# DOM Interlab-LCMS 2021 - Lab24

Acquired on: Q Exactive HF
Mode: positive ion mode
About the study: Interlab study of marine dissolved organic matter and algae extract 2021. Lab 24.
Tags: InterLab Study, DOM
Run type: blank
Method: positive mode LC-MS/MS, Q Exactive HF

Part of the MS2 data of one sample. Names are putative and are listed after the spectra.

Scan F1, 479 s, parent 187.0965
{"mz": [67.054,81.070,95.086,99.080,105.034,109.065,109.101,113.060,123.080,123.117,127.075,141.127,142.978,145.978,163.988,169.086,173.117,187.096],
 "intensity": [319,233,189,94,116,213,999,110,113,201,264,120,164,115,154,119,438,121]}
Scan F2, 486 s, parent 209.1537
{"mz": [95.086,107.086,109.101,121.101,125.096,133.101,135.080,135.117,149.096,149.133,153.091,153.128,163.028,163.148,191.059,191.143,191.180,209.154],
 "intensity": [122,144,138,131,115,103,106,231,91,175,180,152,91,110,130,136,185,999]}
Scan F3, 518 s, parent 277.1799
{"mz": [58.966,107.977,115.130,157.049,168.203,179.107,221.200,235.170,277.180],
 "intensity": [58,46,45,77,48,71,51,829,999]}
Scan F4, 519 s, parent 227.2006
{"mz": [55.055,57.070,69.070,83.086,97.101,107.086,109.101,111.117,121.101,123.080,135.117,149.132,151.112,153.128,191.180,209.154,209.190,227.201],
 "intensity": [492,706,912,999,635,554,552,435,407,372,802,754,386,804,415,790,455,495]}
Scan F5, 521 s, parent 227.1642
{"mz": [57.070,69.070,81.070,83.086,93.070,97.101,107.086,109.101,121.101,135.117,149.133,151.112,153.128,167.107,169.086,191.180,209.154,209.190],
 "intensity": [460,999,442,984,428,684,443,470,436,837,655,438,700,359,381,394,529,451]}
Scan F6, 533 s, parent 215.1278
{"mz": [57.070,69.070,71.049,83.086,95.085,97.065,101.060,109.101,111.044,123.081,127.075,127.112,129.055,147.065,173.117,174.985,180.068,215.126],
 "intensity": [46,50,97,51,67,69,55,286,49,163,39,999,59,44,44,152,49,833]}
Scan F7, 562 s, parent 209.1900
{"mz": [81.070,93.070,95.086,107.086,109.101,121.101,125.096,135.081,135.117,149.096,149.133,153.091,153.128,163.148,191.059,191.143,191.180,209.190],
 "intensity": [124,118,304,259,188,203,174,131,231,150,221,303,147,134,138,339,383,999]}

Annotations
F1 (187.0965): Likely formula C9H14O4 ([M+H]+, ion C9H15O4+).
Peaks: m/z 67.054 C5H7+ | m/z 81.070 C6H9+ | m/z 95.086 C7H11+ (C2H4O4 lost) | m/z 99.080 C6H11O+ (C3H4O3 lost) | m/z 105.034 C7H5O+ (C2H10O3 lost) | m/z 109.065 C7H9O+ (C2H6O3 lost) | m/z 109.101 C8H13+ (CH2O4 lost) | m/z 113.060 C6H9O2+ (C3H6O2 lost) | m/z 123.080 C8H11O+ (CH2O2 + H2O lost) | m/z 127.075 C7H11O2+ (C2H4O2 lost) | m/z 169.086 C9H13O3+ (H2O lost) | m/z 187.096 C9H15O4+ precursor
F2 (209.1537): The ion is C13H21O2+.
Peaks: m/z 95.086 C7H11+ | m/z 107.086 C8H11+ | m/z 109.101 C8H13+ | m/z 121.101 C9H13+ (C4H8O2 lost) | m/z 125.096 C8H13O+ (C5H8O lost) | m/z 133.101 C10H13+ (C3H8O2 lost) | m/z 135.080 C9H11O+ (C4H10O lost) | m/z 135.117 C10H15+ (C3H6O2 lost) | m/z 149.096 C10H13O+ (C3H8O lost) | m/z 149.133 C11H17+ (C2H4O2 lost) | m/z 153.091 C9H13O2+ (C4H8 lost) | m/z 153.128 C10H17O+ (C3H4O lost) | m/z 163.148 C12H19+ (CH2O2 lost) | m/z 191.143 C13H19O+ (H2O lost) | m/z 209.154 C13H21O2+ precursor
F3 (277.1799): The ion is C17H25O3+.
Peaks: m/z 179.107 C11H15O2+ (C6H10O lost) | m/z 235.170 C15H23O2+ (C2H2O lost) | m/z 277.180 C17H25O3+ precursor
F4 (227.2006): Likely formula C14H26O2 ([M+H]+, ion C14H27O2+).
Peaks: m/z 55.055 C4H7+ | m/z 57.070 C4H9+ | m/z 69.070 C5H9+ | m/z 83.086 C6H11+ | m/z 97.101 C7H13+ | m/z 107.086 C8H11+ | m/z 109.101 C8H13+ | m/z 111.117 C8H15+ | m/z 121.101 C9H13+ | m/z 123.080 C8H11O+ | m/z 149.132 C11H17+ (C3H10O2 lost) | m/z 153.128 C10H17O+ (C4H10O lost) | m/z 191.180 C14H23+ (2 H2O lost) | m/z 209.190 C14H25O+ (H2O lost) | m/z 227.201 C14H27O2+ precursor
F5 (227.1642): Likely formula C13H22O3 ([M+H]+, ion C13H23O3+).
Peaks: m/z 57.070 C4H9+ | m/z 69.070 C5H9+ | m/z 81.070 C6H9+ | m/z 83.086 C6H11+ | m/z 93.070 C7H9+ | m/z 97.101 C7H13+ | m/z 107.086 C8H11+ | m/z 109.101 C8H13+ | m/z 121.101 C9H13+ | m/z 135.117 C10H15+ (C3H8O3 lost) | m/z 149.133 C11H17+ (C2H6O3 lost) | m/z 151.112 C10H15O+ (C3H8O2 lost) | m/z 153.128 C10H17O+ (C3H6O2 lost) | m/z 167.107 C10H15O2+ (C3H8O lost) | m/z 169.086 C9H13O3+ (C4H10 lost) | m/z 209.154 C13H21O2+ (H2O lost)
F6 (215.1278): No confident match or formula.
F7 (209.1900): The ion is C14H25O+.
Peaks: m/z 81.070 C6H9+ | m/z 93.070 C7H9+ | m/z 95.086 C7H11+ | m/z 107.086 C8H11+ | m/z 109.101 C8H13+ | m/z 121.101 C9H13+ (C5H12O lost) | m/z 125.096 C8H13O+ (C6H12 lost) | m/z 135.117 C10H15+ (C4H10O lost) | m/z 149.133 C11H17+ (C3H8O lost) | m/z 153.128 C10H17O+ (C4H8 lost) | m/z 163.148 C12H19+ (C2H6O lost) | m/z 191.180 C14H23+ (H2O lost) | m/z 209.190 C14H25O+ precursor
